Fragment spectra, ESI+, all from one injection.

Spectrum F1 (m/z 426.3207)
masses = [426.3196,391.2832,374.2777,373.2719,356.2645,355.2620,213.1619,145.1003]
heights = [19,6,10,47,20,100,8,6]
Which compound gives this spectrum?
Neutral formula C24H40O5 ([M+NH4]+); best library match cholic acid, SMILES CC(CCC(=O)O)C1CCC2C3C(O)CC4CC(O)CCC4(C)C3CC(O)C12C. Elutes at 5.6 min.
Annotated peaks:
- m/z 145.1003 C11H13+
- m/z 355.2620 C24H35O2+ (H9NO3 lost)
- m/z 373.2719 C24H37O3+ (2 H2O + NH3 lost)
- m/z 391.2832 C24H39O4+ (H2O + NH3 lost)
- m/z 426.3196 C24H44NO5+ (precursor)

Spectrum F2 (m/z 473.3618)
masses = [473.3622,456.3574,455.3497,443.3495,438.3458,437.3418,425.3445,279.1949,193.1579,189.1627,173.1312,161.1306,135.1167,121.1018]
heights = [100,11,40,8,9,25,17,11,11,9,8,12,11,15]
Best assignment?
Ion formula C30H49O4+; adduct and structure open. Estimated probability 0.99. Elutes at 5.7 min.
Annotated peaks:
- m/z 121.1018 C9H13+
- m/z 135.1167 C10H15+
- m/z 173.1312 C13H17+
- m/z 189.1627 C14H21+
- m/z 193.1579 C13H21O+
- m/z 279.1949 C17H27O3+ (C13H22O lost)
- m/z 437.3418 C30H45O2+ (2 H2O lost)
- m/z 443.3495 C29H47O3+ (CH2O lost)
- m/z 455.3497 C30H47O3+ (H2O lost)
- m/z 456.3574 C30H48O3+•
- m/z 473.3622 C30H49O4+ (precursor)

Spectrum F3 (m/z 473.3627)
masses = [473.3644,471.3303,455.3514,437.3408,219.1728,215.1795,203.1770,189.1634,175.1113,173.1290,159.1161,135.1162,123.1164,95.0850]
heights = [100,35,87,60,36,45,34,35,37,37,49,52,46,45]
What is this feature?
Ion formula C30H49O4+; adduct and structure open. Estimated probability 0.99. Elutes at 5.7 min.
Annotated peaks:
- m/z 95.0850 C7H11+
- m/z 123.1164 C9H15+
- m/z 135.1162 C10H15+
- m/z 159.1161 C12H15+
- m/z 175.1113 C12H15O+
- m/z 189.1634 C14H21+
- m/z 215.1795 C16H23+
- m/z 219.1728 C15H23O+
- m/z 437.3408 C30H45O2+ (2 H2O lost)
- m/z 455.3514 C30H47O3+ (H2O lost)
- m/z 473.3644 C30H49O4+ (precursor)

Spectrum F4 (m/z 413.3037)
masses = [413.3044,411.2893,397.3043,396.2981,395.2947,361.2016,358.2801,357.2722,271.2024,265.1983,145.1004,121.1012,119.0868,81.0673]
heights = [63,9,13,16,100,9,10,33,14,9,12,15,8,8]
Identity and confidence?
Ion formula C27H41O3+; adduct and structure open. Estimated probability 0.94. Elutes at 5.7 min.
Annotated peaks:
- m/z 121.1012 C9H13+
- m/z 145.1004 C11H13+
- m/z 395.2947 C27H39O2+ (H2O lost)
- m/z 413.3044 C27H41O3+ (precursor)

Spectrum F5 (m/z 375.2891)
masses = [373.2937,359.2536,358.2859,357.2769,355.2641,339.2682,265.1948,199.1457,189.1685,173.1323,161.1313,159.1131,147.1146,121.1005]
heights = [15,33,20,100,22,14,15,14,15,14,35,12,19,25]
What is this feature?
Ion formula C24H39O3+; adduct and structure open. Estimated probability 1.00. Elutes at 5.8 min.
Annotated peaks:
- m/z 121.1005 C9H13+
- m/z 161.1313 C12H17+
- m/z 173.1323 C13H17+
- m/z 339.2682 C24H35O+ (2 H2O lost)
- m/z 357.2769 C24H37O2+ (H2O lost)
- m/z 358.2859 C24H38O2+•
Structure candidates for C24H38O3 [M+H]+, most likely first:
- CC(CCC(=O)O)C1CCC2C3C(=O)CC4CCCCC4(C)C3CCC12C (0.07)
- CC(CCC(=O)O)C1CC(=O)C2C3CCC4CCCCC4(C)C3CCC12C (0.04)
- none of these (0.89)

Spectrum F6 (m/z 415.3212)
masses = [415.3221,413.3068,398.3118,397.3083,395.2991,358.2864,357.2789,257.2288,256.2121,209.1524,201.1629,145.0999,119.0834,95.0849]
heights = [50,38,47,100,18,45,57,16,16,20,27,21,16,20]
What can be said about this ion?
Ion formula C27H43O3+; adduct and structure open. Estimated probability 0.97. Elutes at 5.8 min.
Annotated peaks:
- m/z 95.0849 C7H11+
- m/z 145.0999 C11H13+
- m/z 201.1629 C15H21+
- m/z 209.1524 C13H21O2+
- m/z 357.2789 C24H37O2+ (C3H6O lost)
- m/z 358.2864 C24H38O2+•
- m/z 397.3083 C27H41O2+ (H2O lost)
- m/z 415.3221 C27H43O3+ (precursor)

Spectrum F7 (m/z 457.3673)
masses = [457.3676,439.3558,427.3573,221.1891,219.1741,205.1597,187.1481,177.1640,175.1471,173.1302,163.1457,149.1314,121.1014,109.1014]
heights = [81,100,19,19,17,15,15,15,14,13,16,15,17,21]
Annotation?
Ion formula C30H49O3+; adduct and structure open. Estimated probability 1.00. Elutes at 6.0 min.
Annotated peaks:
- m/z 109.1014 C8H13+
- m/z 121.1014 C9H13+
- m/z 149.1314 C11H17+
- m/z 175.1471 C13H19+
- m/z 177.1640 C13H21+
- m/z 187.1481 C14H19+
- m/z 219.1741 C15H23O+
- m/z 221.1891 C15H25O+
- m/z 427.3573 C29H47O2+ (CH2O lost)
- m/z 439.3558 C30H47O2+ (H2O lost)
- m/z 457.3676 C30H49O3+ (precursor)

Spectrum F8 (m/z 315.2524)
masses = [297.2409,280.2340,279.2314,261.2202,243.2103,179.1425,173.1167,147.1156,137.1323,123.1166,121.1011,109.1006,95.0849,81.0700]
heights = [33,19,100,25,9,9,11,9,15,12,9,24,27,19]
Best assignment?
Ion formula C18H35O4+; adduct and structure open. Estimated probability 1.00. Elutes at 6.1 min.
Annotated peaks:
- m/z 81.0700 C6H9+
- m/z 95.0849 C7H11+
- m/z 109.1006 C8H13+
- m/z 121.1011 C9H13+ (C9H22O4 lost)
- m/z 123.1166 C9H15+ (C9H20O4 lost)
- m/z 137.1323 C10H17+ (C8H18O4 lost)
- m/z 147.1156 C11H15+ (C7H20O4 lost)
- m/z 173.1167 C9H17O3+ (C9H18O lost)
- m/z 243.2103 C18H27+ (H8O4 lost)
- m/z 261.2202 C18H29O+ (3 H2O lost)
- m/z 279.2314 C18H31O2+ (2 H2O lost)
- m/z 297.2409 C18H33O3+ (H2O lost)

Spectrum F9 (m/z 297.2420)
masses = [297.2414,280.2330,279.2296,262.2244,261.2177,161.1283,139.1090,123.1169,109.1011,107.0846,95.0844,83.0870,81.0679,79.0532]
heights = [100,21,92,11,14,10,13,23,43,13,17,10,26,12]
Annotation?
Ion formula C18H33O3+; adduct and structure open. May be an in-source fragment. Estimated probability 1.00. Elutes at 6.1 min.
Annotated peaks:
- m/z 79.0532 C6H7+
- m/z 95.0844 C7H11+
- m/z 107.0846 C8H11+ (C10H22O3 lost)
- m/z 109.1011 C8H13+ (C10H20O3 lost)
- m/z 123.1169 C9H15+ (C9H18O3 lost)
- m/z 279.2296 C18H31O2+ (H2O lost)
- m/z 297.2414 C18H33O3+ (precursor)

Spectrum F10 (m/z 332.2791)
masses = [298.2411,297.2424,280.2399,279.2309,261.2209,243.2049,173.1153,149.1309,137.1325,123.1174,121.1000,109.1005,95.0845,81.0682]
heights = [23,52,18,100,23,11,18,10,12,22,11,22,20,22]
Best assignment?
C18H38NO4+; most likely C18H34O4 as [M+NH4]+. No structure assigned. Estimated probability 0.95. Elutes at 6.1 min.
Annotated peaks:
- m/z 95.0845 C7H11+
- m/z 109.1005 C8H13+
- m/z 121.1000 C9H13+
- m/z 123.1174 C9H15+
- m/z 137.1325 C10H17+ (C8H21NO4 lost)
- m/z 261.2209 C18H29O+ (H9NO3 lost)
- m/z 279.2309 C18H31O2+ (2 H2O + NH3 lost)
- m/z 297.2424 C18H33O3+ (H2O + NH3 lost)

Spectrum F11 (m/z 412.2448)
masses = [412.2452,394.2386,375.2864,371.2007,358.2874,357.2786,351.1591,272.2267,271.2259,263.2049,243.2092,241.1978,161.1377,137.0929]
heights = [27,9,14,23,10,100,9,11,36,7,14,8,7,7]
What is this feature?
Fragments are those of a lysophosphatidylethanolamine. Mass fits LPE 13:0, C18H38NO7P, as [M+H]+. Elutes at 6.1 min.
Annotated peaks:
- m/z 271.2259 C16H31O3+ (C2H8NO4P lost)
- m/z 412.2452 C18H39NO7P+ (precursor)

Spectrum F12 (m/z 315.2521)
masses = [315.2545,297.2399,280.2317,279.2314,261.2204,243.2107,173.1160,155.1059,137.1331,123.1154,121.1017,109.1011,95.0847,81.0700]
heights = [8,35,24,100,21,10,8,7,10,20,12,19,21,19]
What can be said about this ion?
Ion formula C18H35O4+; adduct and structure open. Estimated probability 1.00. Elutes at 6.1 min.
Annotated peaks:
- m/z 81.0700 C6H9+
- m/z 95.0847 C7H11+
- m/z 109.1011 C8H13+
- m/z 121.1017 C9H13+ (C9H22O4 lost)
- m/z 137.1331 C10H17+ (C8H18O4 lost)
- m/z 155.1059 C9H15O2+ (C9H20O2 lost)
- m/z 173.1160 C9H17O3+ (C9H18O lost)
- m/z 243.2107 C18H27+ (H8O4 lost)
- m/z 261.2204 C18H29O+ (3 H2O lost)
- m/z 279.2314 C18H31O2+ (2 H2O lost)
- m/z 315.2545 C18H35O4+ (precursor)

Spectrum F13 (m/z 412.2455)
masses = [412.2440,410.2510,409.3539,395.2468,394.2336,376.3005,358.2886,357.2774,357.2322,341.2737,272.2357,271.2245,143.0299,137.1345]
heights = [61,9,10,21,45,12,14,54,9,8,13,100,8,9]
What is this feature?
lysophosphatidylethanolamine; LPE 13:0; C18H38NO7P; [M+H]+. Elutes at 6.2 min.
Annotated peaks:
- m/z 394.2336 C18H37NO6P+ (H2O lost)
- m/z 412.2440 C18H39NO7P+ (precursor)

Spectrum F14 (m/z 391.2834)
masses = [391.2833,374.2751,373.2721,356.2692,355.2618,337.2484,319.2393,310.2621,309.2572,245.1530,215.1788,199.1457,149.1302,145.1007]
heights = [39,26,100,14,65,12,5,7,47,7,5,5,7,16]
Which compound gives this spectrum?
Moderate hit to 12-Ketolithocholic acid, CC(CCC(=O)O)C1CCC2C3CCC4CC(O)CCC4(C)C3CC(=O)C12C; C24H38O4 as [M+H]+. The formula is firmer than the structure. Compound class: Steroids and steroid derivatives. Elutes at 6.2 min.
Annotated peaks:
- m/z 145.1007 C11H13+
- m/z 215.1788 C16H23+ (C8H16O4 lost)
- m/z 245.1530 C16H21O2+ (C8H18O2 lost)
- m/z 309.2572 C23H33+ (CH6O4 lost)
- m/z 355.2618 C24H35O2+ (2 H2O lost)
- m/z 356.2692 C24H36O2+•
- m/z 373.2721 C24H37O3+ (H2O lost)
- m/z 391.2833 C24H39O4+ (precursor)

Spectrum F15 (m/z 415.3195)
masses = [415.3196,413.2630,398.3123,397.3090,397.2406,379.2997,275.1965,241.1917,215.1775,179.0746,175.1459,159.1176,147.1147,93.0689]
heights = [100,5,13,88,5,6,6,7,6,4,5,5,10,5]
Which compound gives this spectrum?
Ion formula C27H43O3+; adduct and structure open. Likely class: Steroids and steroid derivatives. Estimated probability 1.00. Elutes at 6.3 min.
Annotated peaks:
- m/z 93.0689 C7H9+
- m/z 379.2997 C27H39O+ (2 H2O lost)
- m/z 397.3090 C27H41O2+ (H2O lost)
- m/z 415.3196 C27H43O3+ (precursor)

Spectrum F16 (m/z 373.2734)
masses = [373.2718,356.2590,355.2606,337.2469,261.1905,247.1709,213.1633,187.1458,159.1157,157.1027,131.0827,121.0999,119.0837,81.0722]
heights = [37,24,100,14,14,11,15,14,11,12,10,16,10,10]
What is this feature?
Ion formula C24H37O3+; adduct and structure open. Likely class: Steroids and steroid derivatives. Estimated probability 1.00. Elutes at 6.4 min.
Annotated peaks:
- m/z 159.1157 C12H15+
- m/z 213.1633 C16H21+ (C8H16O3 lost)
- m/z 355.2606 C24H35O2+ (H2O lost)
- m/z 373.2718 C24H37O3+ (precursor)

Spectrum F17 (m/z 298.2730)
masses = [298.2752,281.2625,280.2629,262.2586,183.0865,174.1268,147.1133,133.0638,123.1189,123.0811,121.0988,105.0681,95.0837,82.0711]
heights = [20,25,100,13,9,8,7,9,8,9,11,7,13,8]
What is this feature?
Ion formula C18H36NO2+; adduct and structure open. Estimated probability 0.97. Elutes at 6.4 min.
Annotated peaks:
- m/z 123.0811 C8H11O+ (C10H25NO lost)
- m/z 280.2629 C18H34NO+ (H2O lost)
- m/z 298.2752 C18H36NO2+ (precursor)
Structure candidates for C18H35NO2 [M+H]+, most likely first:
- Cassine, CC(=O)CCCCCCCCCCC1CCC(O)C(C)N1 (0.14)
- none of these (0.86)

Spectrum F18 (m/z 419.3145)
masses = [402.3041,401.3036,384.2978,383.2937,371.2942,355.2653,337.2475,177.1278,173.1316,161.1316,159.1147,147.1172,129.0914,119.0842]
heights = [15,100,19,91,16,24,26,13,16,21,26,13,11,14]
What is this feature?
Level 3: related to the [M+H]+ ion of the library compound, COC(=O)CCC(C)C1CCC2C3CC(=O)C4CC(O)CCC4(C)C3CCC12C, with +CH2 (+14.0157 Da). 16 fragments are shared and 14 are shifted. Formula C26H42O4, [M+H]+. The link is tentative. Elutes at 6.5 min.
Annotated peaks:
- m/z 129.0914 C7H13O2+
- m/z 147.1172 C11H15+
- m/z 161.1316 C12H17+
- m/z 173.1316 C13H17+
- m/z 177.1278 C12H17O+
- m/z 383.2937 C26H39O2+ (2 H2O lost)
- m/z 401.3036 C26H41O3+ (H2O lost)

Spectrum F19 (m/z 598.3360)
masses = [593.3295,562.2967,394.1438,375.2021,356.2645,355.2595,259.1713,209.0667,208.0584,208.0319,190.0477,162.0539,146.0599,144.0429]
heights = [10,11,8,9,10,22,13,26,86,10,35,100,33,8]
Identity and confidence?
No annotation. Elutes at 6.5 min.

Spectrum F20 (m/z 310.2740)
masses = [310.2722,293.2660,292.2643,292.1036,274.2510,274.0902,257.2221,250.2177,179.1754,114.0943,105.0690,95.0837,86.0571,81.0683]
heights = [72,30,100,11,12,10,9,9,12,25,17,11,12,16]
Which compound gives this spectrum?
Ion formula C19H36NO2+; adduct and structure open. Estimated probability 0.97. Elutes at 6.5 min.
Annotated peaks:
- m/z 105.0690 C8H9+
- m/z 274.2510 C19H32N+ (2 H2O lost)
- m/z 292.2643 C19H34NO+ (H2O lost)
- m/z 310.2722 C19H36NO2+ (precursor)

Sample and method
Organism or sample type: Mus musculus
Mass spectrometer: maXis
Health: autism spectrum disorder model
Dataset: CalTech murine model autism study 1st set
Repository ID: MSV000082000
